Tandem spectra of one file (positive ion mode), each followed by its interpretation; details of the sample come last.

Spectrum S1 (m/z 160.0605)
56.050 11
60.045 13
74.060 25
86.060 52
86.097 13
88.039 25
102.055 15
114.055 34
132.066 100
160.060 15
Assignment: The ion is C6H10NO4+. May be an in-source fragment. Estimated probability 1.00. It comes off at 18 s.
Peak formulas, by exact mass: 56.050 C3H6N+ loss of C3H4O4 | 60.045 C2H6NO+ loss of C4H4O3 | 74.060 C3H8NO+ loss of C3H2O3 | 86.060 C4H8NO+ loss of C2H2O3 | 88.039 C3H6NO2+ loss of C3H4O2 | 102.055 C4H8NO2+ loss of C2H2O2 | 114.055 C5H8NO2+ loss of CH2O2 | 132.066 C5H10NO3+ loss of CO | 160.060 C6H10NO4+ precursor

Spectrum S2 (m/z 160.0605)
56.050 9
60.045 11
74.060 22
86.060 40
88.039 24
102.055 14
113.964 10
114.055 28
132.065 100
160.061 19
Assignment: The ion is C6H10NO4+. Class: Carboxylic acids and derivatives. May be an in-source fragment. Estimated probability 1.00. It comes off at 40 s.
Peak formulas, by exact mass: 56.050 C3H6N+ loss of C3H4O4 | 60.045 C2H6NO+ loss of C4H4O3 | 74.060 C3H8NO+ loss of C3H2O3 | 86.060 C4H8NO+ loss of C2H2O3 | 88.039 C3H6NO2+ loss of C3H4O2 | 102.055 C4H8NO2+ loss of C2H2O2 | 114.055 C5H8NO2+ loss of CH2O2 | 132.065 C5H10NO3+ loss of CO | 160.061 C6H10NO4+ precursor

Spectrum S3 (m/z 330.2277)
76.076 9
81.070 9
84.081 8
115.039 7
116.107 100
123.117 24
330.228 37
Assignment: Likely formula C17H31NO5 ([M+H]+, ion C17H32NO5+). Estimated probability 0.96. It comes off at 158 s.
Peak formulas, by exact mass: 76.076 C3H10NO+ | 81.070 C6H9+ | 84.081 C5H10N+ | 115.039 C5H7O3+ | 116.107 C6H14NO+ | 123.117 C9H15+ | 330.228 C17H32NO5+ precursor
Ranked candidates for C17H31NO5 [M+H]+: COCCN1C(C)(C)CC(OC(=O)CCCC(=O)O)CC1(C)C (in silico) 0.09 | COCCN1C(C)(C)CC(OC(=O)CCC(=O)OC)CC1(C)C (in silico) 0.06 | not listed 0.85

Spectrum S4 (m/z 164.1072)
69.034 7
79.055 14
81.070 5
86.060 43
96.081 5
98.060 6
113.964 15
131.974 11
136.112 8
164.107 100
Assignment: The ion is C10H14NO+. Estimated probability 0.99. It comes off at 161 s.
Peak formulas, by exact mass: 69.034 C4H5O+ loss of C6H9N | 79.055 C6H7+ loss of C4H7NO | 81.070 C6H9+ loss of C4H5NO | 86.060 C4H8NO+ loss of C6H6 | 96.081 C6H10N+ loss of C4H4O | 98.060 C5H8NO+ loss of C5H6 | 136.112 C9H14N+ loss of CO | 164.107 C10H14NO+ precursor

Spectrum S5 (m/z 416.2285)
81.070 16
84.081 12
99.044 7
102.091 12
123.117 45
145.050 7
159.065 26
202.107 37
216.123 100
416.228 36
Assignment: Likely formula C20H33NO8 ([M+H]+, ion C20H34NO8+). Estimated probability 0.95. It comes off at 161 s.
Peak formulas, by exact mass: 81.070 C6H9+ | 84.081 C5H10N+ | 99.044 C5H7O2+ | 102.091 C5H12NO+ | 123.117 C9H15+ | 145.050 C6H9O4+ | 159.065 C7H11O4+ | 202.107 C9H16NO4+ | 216.123 C10H18NO4+ | 416.228 C20H34NO8+ precursor

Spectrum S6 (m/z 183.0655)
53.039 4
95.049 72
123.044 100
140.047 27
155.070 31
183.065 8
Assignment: [M+H]+ of Syringaldehyde (C9H10O4); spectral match. COc1cc(C=O)cc(OC)c1O. It comes off at 162 s.
Peak formulas, by exact mass: 53.039 C4H5+ loss of C5H6O4 | 95.049 C6H7O+ loss of C3H4O3 | 123.044 C7H7O2+ loss of C2H4O2 | 140.047 C7H8O3+• | 155.070 C8H11O3+ loss of CO | 183.065 C9H11O4+ precursor

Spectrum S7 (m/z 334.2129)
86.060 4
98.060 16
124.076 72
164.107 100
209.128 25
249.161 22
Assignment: Likely formula C18H27N3O3 ([M+H]+, ion C18H28N3O3+). Estimated probability 0.92. It comes off at 172 s.
Peak formulas, by exact mass: 86.060 C4H8NO+ | 98.060 C5H8NO+ | 124.076 C7H10NO+ | 164.107 C10H14NO+ loss of C8H14N2O2 | 209.128 C11H17N2O2+ loss of C7H11NO | 249.161 C14H21N2O2+ loss of C4H7NO
Ranked candidates for C18H27N3O3 [M+H]+: O=C1CCCN1C=CCC(CCN1CCCC1=O)N1CCCC1=O (in silico) 0.07 | O=C1CCCN1C1CC(N2CCCC2=O)CC(N2CCCC2=O)C1 (in silico) 0.03 | not listed 0.90

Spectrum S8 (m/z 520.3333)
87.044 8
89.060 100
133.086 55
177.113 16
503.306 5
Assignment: [M+NH4]+, C22H46O12, OCCOCCOCCOCCOCCOCCOCCOCCOCCOCCOCCO, undecaethylene glycol [level 2]. It comes off at 173 s.
Peak formulas, by exact mass: 87.044 C4H7O2+ | 89.060 C4H9O2+ | 133.086 C6H13O3+ | 177.113 C8H17O4+ | 503.306 C22H47O12+ loss of NH3

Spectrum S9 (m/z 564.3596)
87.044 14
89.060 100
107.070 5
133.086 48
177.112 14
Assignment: [M+NH4]+ of C24H50O13: dodecaethylene glycol, OCCOCCOCCOCCOCCOCCOCCOCCOCCOCCOCCOCCO. Class: Organooxygen compounds. Estimated probability 0.96. It comes off at 177 s.
Peak formulas, by exact mass: 87.044 C4H7O2+ | 89.060 C4H9O2+ | 107.070 C4H11O3+ | 133.086 C6H13O3+ | 177.112 C8H17O4+
Ranked candidates for C24H50O13 [M+NH4]+: dodecaethylene glycol, OCCOCCOCCOCCOCCOCCOCCOCCOCCOCCOCCOCCO 0.96 | not listed 0.04

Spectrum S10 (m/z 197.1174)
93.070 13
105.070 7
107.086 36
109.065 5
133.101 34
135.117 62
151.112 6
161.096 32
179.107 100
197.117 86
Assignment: C11H16O3, seen as [M+H]+. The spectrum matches Loliolide, CC1(C)CC(O)CC2(C)OC(=O)C=C12 (MSI level 2). It comes off at 179 s.
Peak formulas, by exact mass: 93.070 C7H9+ loss of C4H8O3 | 105.070 C8H9+ loss of C3H8O3 | 107.086 C8H11+ loss of C3H6O3 | 109.065 C7H9O+ loss of C4H8O2 | 133.101 C10H13+ loss of CH2O2 + H2O | 135.117 C10H15+ loss of CH2O3 | 151.112 C10H15O+ loss of CH2O2 | 161.096 C11H13O+ loss of 2 H2O | 179.107 C11H15O2+ loss of H2O | 197.117 C11H17O3+ precursor

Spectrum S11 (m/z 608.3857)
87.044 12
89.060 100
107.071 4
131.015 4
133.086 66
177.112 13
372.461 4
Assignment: [M+NH4]+ of C26H54O14: HO-PEG13-OH, OCCOCCOCCOCCOCCOCCOCCOCCOCCOCCOCCOCCOCCO. Estimated probability 0.96. It comes off at 183 s.
Peak formulas, by exact mass: 87.044 C4H7O2+ | 89.060 C4H9O2+ | 107.071 C4H11O3+ | 133.086 C6H13O3+ | 177.112 C8H17O4+
Ranked candidates for C26H54O14 [M+NH4]+: HO-PEG13-OH, OCCOCCOCCOCCOCCOCCOCCOCCOCCOCCOCCOCCOCCO 0.96 | not listed 0.04

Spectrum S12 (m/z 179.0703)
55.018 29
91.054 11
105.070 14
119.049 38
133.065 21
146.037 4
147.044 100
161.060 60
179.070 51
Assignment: [M+H]+ of Coniferyl aldehyde (C10H10O3); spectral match. COc1cc(C=CC=O)ccc1O. It comes off at 191 s.
Peak formulas, by exact mass: 55.018 C3H3O+ loss of C7H8O2 | 91.054 C7H7+ benzyl/tropylium | 105.070 C8H9+ loss of C2H2O3 | 119.049 C8H7O+ loss of C2H4O2 | 133.065 C9H9O+ loss of CH2O2 | 147.044 C9H7O2+ coumaroyl acylium | 161.060 C10H9O2+ loss of H2O | 179.070 C10H11O3+ precursor

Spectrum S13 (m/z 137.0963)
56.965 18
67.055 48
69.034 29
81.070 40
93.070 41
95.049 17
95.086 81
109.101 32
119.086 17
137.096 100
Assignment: The ion is C9H13O+. Estimated probability 1.00. It comes off at 239 s.
Peak formulas, by exact mass: 67.055 C5H7+ loss of C4H6O | 69.034 C4H5O+ loss of C5H8 | 81.070 C6H9+ loss of C3H4O | 93.070 C7H9+ loss of C2H4O | 95.049 C6H7O+ loss of C3H6 | 95.086 C7H11+ loss of C2H2O | 109.101 C8H13+ loss of CO | 119.086 C9H11+ loss of H2O | 137.096 C9H13O+ precursor

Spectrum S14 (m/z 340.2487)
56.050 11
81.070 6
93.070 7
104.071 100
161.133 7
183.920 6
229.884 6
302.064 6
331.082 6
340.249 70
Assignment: The ion is C19H34NO4+. Estimated probability 1.00. It comes off at 242 s.
Peak formulas, by exact mass: 56.050 C3H6N+ | 81.070 C6H9+ | 93.070 C7H9+ | 104.071 C4H10NO2+ | 161.133 C12H17+ loss of C7H17NO4 | 340.249 C19H34NO4+ precursor

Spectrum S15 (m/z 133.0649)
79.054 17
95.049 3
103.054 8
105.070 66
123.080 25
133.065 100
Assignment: The ion is C9H9O+. Estimated probability 1.00. It comes off at 252 s.
Peak formulas, by exact mass: 79.054 C6H7+ loss of C3H2O | 95.049 C6H7O+ loss of C3H2 | 103.054 C8H7+ loss of CH2O | 105.070 C8H9+ loss of CO | 133.065 C9H9O+ precursor

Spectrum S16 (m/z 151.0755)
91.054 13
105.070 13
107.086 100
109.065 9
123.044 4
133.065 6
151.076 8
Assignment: Likely formula C9H10O2 ([M+H]+, ion C9H11O2+). Estimated probability 0.98. It comes off at 253 s.
Peak formulas, by exact mass: 91.054 C7H7+ loss of C2H4O2 | 105.070 C8H9+ loss of CH2O2 | 107.086 C8H11+ loss of CO2 | 109.065 C7H9O+ loss of C2H2O | 123.044 C7H7O2+ loss of C2H4 | 133.065 C9H9O+ loss of H2O | 151.076 C9H11O2+ precursor
Ranked candidates for C9H10O2 [M+H]+: 3,4-Dimethylbenzoic acid, Cc1ccc(C(=O)O)cc1C 0.23 | Hydrocinnamic acid, O=C(O)CCc1ccccc1 0.09 | 3,5-dimethylbenzoic acid, Cc1cc(C)cc(C(=O)O)c1 0.08 | 2,3-dimethylbenzoic acid, Cc1cccc(C(=O)O)c1C 0.07 | 2,4-dimethylbenzoic acid, Cc1ccc(C(=O)O)c(C)c1 0.05 | not listed 0.48

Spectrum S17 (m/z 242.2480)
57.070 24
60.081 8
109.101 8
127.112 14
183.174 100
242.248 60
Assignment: Likely formula C15H32NO ([M]+, ion C15H32NO+). Estimated probability 0.90. It comes off at 254 s.
Peak formulas, by exact mass: 57.070 C4H9+ loss of C11H23NO | 60.081 C3H10N+ loss of C12H22O | 109.101 C8H13+ loss of C7H19NO | 127.112 C8H15O+ loss of C7H17N | 183.174 C12H23O+ loss of C3H9N | 242.248 C15H32NO+ precursor
Ranked candidates for C15H32NO [M]+: CCCCCCCC(=O)CCCC[N+](C)(C)C (in silico) 0.20 | not listed 0.80

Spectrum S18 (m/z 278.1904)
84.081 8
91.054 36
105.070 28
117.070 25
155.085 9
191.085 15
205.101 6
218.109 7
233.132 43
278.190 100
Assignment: C20H23N, seen as [M+H]+. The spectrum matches Amitriptyline, C1(=CCCN(C)C)c2ccccc2CCc2ccccc21 (MSI level 2). It comes off at 267 s.
Peak formulas, by exact mass: 84.081 C5H10N+ loss of C15H14 | 91.054 C7H7+ benzyl/tropylium | 105.070 C8H9+ loss of C12H15N | 117.070 C9H9+ loss of C11H15N | 155.085 C12H11+ loss of C8H13N | 191.085 C15H11+ loss of C5H13N | 205.101 C16H13+ loss of C4H11N | 218.109 C17H14+• | 233.132 C18H17+ loss of C2H7N | 278.190 C20H24N+ precursor

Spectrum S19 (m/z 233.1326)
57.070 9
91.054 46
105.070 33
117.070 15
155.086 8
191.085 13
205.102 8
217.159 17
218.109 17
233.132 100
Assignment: The ion is C18H17+. Estimated probability 1.00. It comes off at 267 s.
Peak formulas, by exact mass: 57.070 C4H9+ loss of C14H8 | 91.054 C7H7+ loss of C11H10 | 105.070 C8H9+ loss of C10H8 | 117.070 C9H9+ loss of C9H8 | 155.086 C12H11+ loss of C6H6 | 191.085 C15H11+ loss of C3H6 | 205.102 C16H13+ loss of C2H4 | 218.109 C17H14+• | 233.132 C18H17+ precursor
Ranked candidates: C=CC=C1c2ccccc2CCc2ccccc21 as [M+H]+ 0.11 | OCCC=C1c2ccccc2CCc2ccccc21 as [M+H-H2O]+ 0.03 | not listed 0.86

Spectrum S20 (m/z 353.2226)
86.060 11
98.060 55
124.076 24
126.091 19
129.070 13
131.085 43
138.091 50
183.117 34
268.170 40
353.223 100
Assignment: The ion is C22H29N2O2+. Estimated probability 0.99. It comes off at 268 s.
Peak formulas, by exact mass: 86.060 C4H8NO+ | 98.060 C5H8NO+ | 124.076 C7H10NO+ | 126.091 C7H12NO+ | 129.070 C10H9+ | 131.085 C10H11+ | 138.091 C8H12NO+ | 183.117 C14H15+ loss of C8H14N2O2 | 268.170 C18H22NO+ loss of C4H7NO | 353.223 C22H29N2O2+ precursor

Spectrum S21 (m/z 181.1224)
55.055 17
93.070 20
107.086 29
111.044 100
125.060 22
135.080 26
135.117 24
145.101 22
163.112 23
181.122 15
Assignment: Likely formula C11H16O2 ([M+H]+, ion C11H17O2+). Estimated probability 0.85. It comes off at 275 s.
Peak formulas, by exact mass: 55.055 C4H7+ loss of C7H10O2 | 93.070 C7H9+ loss of C4H8O2 | 107.086 C8H11+ loss of C3H6O2 | 111.044 C6H7O2+ loss of C5H10 | 125.060 C7H9O2+ loss of C4H8 | 135.080 C9H11O+ loss of C2H6O | 135.117 C10H15+ loss of CH2O2 | 145.101 C11H13+ loss of 2 H2O | 163.112 C11H15O+ loss of H2O | 181.122 C11H17O2+ precursor

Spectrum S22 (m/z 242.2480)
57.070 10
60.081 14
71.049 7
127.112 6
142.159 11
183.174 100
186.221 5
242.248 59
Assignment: Likely formula C15H32NO ([M]+, ion C15H32NO+). Estimated probability 0.89. It comes off at 277 s.
Peak formulas, by exact mass: 57.070 C4H9+ loss of C11H23NO | 60.081 C3H10N+ loss of C12H22O | 71.049 C4H7O+ loss of C11H25N | 127.112 C8H15O+ loss of C7H17N | 142.159 C9H20N+ loss of C6H12O | 183.174 C12H23O+ loss of C3H9N | 186.221 C12H28N+ loss of C3H4O | 242.248 C15H32NO+ precursor
Ranked candidates for C15H32NO [M]+: CCCCCCCC(=O)CCCC[N+](C)(C)C (in silico) 0.20 | not listed 0.80

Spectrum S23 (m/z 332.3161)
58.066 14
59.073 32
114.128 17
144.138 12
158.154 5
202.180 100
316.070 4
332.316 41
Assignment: The ion is C19H42NO3+. Estimated probability 0.95. It comes off at 279 s.
Peak formulas, by exact mass: 58.066 C3H8N+ | 114.128 C7H16N+ | 144.138 C8H18NO+ loss of C11H24O2 | 158.154 C9H20NO+ loss of C10H22O2 | 202.180 C11H24NO2+ loss of C8H18O | 332.316 C19H42NO3+ precursor

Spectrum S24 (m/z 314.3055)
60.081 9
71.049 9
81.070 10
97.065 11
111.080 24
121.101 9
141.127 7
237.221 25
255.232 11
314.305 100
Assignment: The ion is C19H40NO2+. Estimated probability 0.92. It comes off at 281 s.
Peak formulas, by exact mass: 60.081 C3H10N+ | 71.049 C4H7O+ | 81.070 C6H9+ | 97.065 C6H9O+ | 111.080 C7H11O+ | 121.101 C9H13+ loss of C10H27NO2 | 141.127 C9H17O+ loss of C10H23NO | 237.221 C16H29O+ loss of C3H11NO | 255.232 C16H31O2+ loss of C3H9N | 314.305 C19H40NO2+ precursor

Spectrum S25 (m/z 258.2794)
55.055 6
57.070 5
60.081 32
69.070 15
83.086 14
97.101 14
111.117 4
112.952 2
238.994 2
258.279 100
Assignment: The ion is C16H36NO+. Estimated probability 1.00. It comes off at 286 s.
Peak formulas, by exact mass: 55.055 C4H7+ | 57.070 C4H9+ | 60.081 C3H10N+ loss of C13H26O | 69.070 C5H9+ loss of C11H27NO | 83.086 C6H11+ loss of C10H25NO | 97.101 C7H13+ loss of C9H23NO | 111.117 C8H15+ loss of C8H21NO | 258.279 C16H36NO+ precursor

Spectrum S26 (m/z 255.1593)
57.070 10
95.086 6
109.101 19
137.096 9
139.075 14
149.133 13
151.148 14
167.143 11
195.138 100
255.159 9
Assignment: The ion is C14H23O4+. Estimated probability 0.99. It comes off at 287 s.
Peak formulas, by exact mass: 57.070 C4H9+ loss of C10H14O4 | 95.086 C7H11+ loss of C7H12O4 | 109.101 C8H13+ loss of C6H10O4 | 137.096 C9H13O+ loss of C5H10O3 | 139.075 C8H11O2+ loss of C6H12O2 | 149.133 C11H17+ loss of C3H6O4 | 151.148 C11H19+ loss of C3H4O4 | 167.143 C11H19O+ loss of C3H4O3 | 195.138 C12H19O2+ loss of C2H4O2 | 255.159 C14H23O4+ precursor

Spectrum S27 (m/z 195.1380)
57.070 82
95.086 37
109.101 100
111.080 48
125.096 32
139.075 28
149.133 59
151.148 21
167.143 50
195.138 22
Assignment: The ion is C12H19O2+. Estimated probability 1.00. It comes off at 288 s.
Peak formulas, by exact mass: 57.070 C4H9+ loss of C8H10O2 | 95.086 C7H11+ loss of C5H8O2 | 109.101 C8H13+ loss of C4H6O2 | 111.080 C7H11O+ loss of C5H8O | 125.096 C8H13O+ loss of C4H6O | 139.075 C8H11O2+ loss of C4H8 | 149.133 C11H17+ loss of CH2O2 | 151.148 C11H19+ loss of CO2 | 167.143 C11H19O+ loss of CO | 195.138 C12H19O2+ precursor

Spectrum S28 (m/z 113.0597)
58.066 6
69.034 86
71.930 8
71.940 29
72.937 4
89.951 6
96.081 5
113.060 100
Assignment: The ion is C6H9O2+. Estimated probability 1.00. It comes off at 293 s.
Peak formulas, by exact mass: 69.034 C4H5O+ loss of C2H4O | 113.060 C6H9O2+ precursor
Ranked candidates for C6H10O3 [M+H-H2O]+: (Hydroxyethyl)methacrylate, C=C(C)C(=O)OCCO 0.43 | not listed 0.57

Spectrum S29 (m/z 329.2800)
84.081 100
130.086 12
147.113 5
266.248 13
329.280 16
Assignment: Lauroyl Lysine, C18H36N2O3, [M+H]+, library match (level 2). SMILES CCCCCCCCCCCC(=O)NCCCCC(N)C(=O)O Branching and double-bond position are not determined by this spectrum. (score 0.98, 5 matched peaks). It comes off at 294 s.
Peak formulas, by exact mass: 84.081 C5H10N+ | 130.086 C6H12NO2+ loss of C12H25NO | 147.113 C6H15N2O2+ loss of C12H22O | 266.248 C17H32NO+ loss of CH5NO2 | 329.280 C18H37N2O3+ precursor

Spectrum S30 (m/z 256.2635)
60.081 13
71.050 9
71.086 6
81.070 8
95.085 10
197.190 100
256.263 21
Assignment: Likely formula C16H34NO ([M]+, ion C16H34NO+). Estimated probability 0.92. It comes off at 296 s.
Peak formulas, by exact mass: 60.081 C3H10N+ loss of C13H24O | 71.050 C4H7O+ loss of C12H27N | 71.086 C5H11+ loss of C11H23NO | 81.070 C6H9+ loss of C10H25NO | 95.085 C7H11+ loss of C9H23NO | 197.190 C13H25O+ loss of C3H9N | 256.263 C16H34NO+ precursor
Ranked candidates for C16H34NO [M]+: CCCCCCCCCC(=O)CCC[N+](C)(C)C (in silico) 0.19 | not listed 0.81

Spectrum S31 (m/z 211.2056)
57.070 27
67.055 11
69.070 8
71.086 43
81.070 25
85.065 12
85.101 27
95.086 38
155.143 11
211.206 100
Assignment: The ion is C14H27O+. Estimated probability 1.00. It comes off at 308 s.
Peak formulas, by exact mass: 57.070 C4H9+ loss of C10H18O | 67.055 C5H7+ loss of C9H20O | 69.070 C5H9+ loss of C9H18O | 71.086 C5H11+ loss of C9H16O | 81.070 C6H9+ loss of C8H18O | 85.065 C5H9O+ loss of C9H18 | 85.101 C6H13+ loss of C8H14O | 95.086 C7H11+ loss of C7H16O | 155.143 C10H19O+ loss of C4H8 | 211.206 C14H27O+ precursor

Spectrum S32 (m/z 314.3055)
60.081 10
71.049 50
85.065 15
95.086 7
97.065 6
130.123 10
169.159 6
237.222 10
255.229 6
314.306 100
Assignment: The ion is C19H40NO2+. Estimated probability 0.99. It comes off at 308 s.
Peak formulas, by exact mass: 60.081 C3H10N+ | 71.049 C4H7O+ | 85.065 C5H9O+ | 95.086 C7H11+ | 97.065 C6H9O+ | 130.123 C7H16NO+ loss of C12H24O | 169.159 C11H21O+ loss of C8H19NO | 237.222 C16H29O+ loss of C3H11NO | 314.306 C19H40NO2+ precursor

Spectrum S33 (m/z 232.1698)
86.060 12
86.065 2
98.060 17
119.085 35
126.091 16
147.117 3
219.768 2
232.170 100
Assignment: Likely formula C15H21NO ([M+H]+, ion C15H22NO+). Class: Benzene and substituted derivatives. Estimated probability 0.97. It comes off at 309 s.
Peak formulas, by exact mass: 86.060 C4H8NO+ loss of C11H14 | 98.060 C5H8NO+ loss of C10H14 | 119.085 C9H11+ loss of C6H11NO | 126.091 C7H12NO+ loss of C8H10 | 147.117 C11H15+ loss of C4H7NO | 232.170 C15H22NO+ precursor

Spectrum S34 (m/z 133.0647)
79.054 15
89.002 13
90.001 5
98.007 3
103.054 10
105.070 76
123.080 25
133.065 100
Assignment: The ion is C9H9O+. Class: Benzene and substituted derivatives. Estimated probability 1.00. It comes off at 313 s.
Peak formulas, by exact mass: 79.054 C6H7+ loss of C3H2O | 103.054 C8H7+ loss of CH2O | 105.070 C8H9+ loss of CO | 133.065 C9H9O+ precursor

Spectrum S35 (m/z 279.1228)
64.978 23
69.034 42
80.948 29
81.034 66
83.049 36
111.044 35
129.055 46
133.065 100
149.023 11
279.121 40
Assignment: The ion is C15H19O5+. Estimated probability 1.00. It comes off at 316 s.
Peak formulas, by exact mass: 69.034 C4H5O+ | 81.034 C5H5O+ loss of C10H14O4 | 83.049 C5H7O+ loss of C10H12O4 | 111.044 C6H7O2+ loss of C9H12O3 | 129.055 C6H9O3+ loss of C9H10O2 | 133.065 C9H9O+ loss of C6H10O4 | 149.023 C8H5O3+ loss of C7H14O2 | 279.121 C15H19O5+ precursor

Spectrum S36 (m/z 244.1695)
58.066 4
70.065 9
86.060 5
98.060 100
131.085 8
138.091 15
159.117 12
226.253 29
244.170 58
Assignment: Ion formula probably C16H22NO+. Estimated probability 0.88. It comes off at 318 s.
Peak formulas, by exact mass: 58.066 C3H8N+ loss of C13H14O | 70.065 C4H8N+ loss of C12H14O | 86.060 C4H8NO+ loss of C12H14 | 98.060 C5H8NO+ loss of C11H14 | 131.085 C10H11+ loss of C6H11NO | 138.091 C8H12NO+ loss of C8H10 | 159.117 C12H15+ loss of C4H7NO | 244.170 C16H22NO+ precursor

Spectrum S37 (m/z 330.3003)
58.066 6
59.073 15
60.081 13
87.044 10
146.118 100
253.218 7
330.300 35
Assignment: Likely formula C19H40NO3 ([M]+, ion C19H40NO3+). Estimated probability 0.77. It comes off at 319 s.
Peak formulas, by exact mass: 58.066 C3H8N+ | 60.081 C3H10N+ | 87.044 C4H7O2+ | 146.118 C7H16NO2+ loss of C12H24O | 330.300 C19H40NO3+ precursor

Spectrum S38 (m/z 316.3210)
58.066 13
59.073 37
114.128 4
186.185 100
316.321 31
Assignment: The ion is C19H42NO2+. Estimated probability 0.99. It comes off at 330 s.
Peak formulas, by exact mass: 58.066 C3H8N+ | 114.128 C7H16N+ | 186.185 C11H24NO+ loss of C8H18O | 316.321 C19H42NO2+ precursor

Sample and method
Source given for the study: environmental samples
Instrument: Q Exactive
Method: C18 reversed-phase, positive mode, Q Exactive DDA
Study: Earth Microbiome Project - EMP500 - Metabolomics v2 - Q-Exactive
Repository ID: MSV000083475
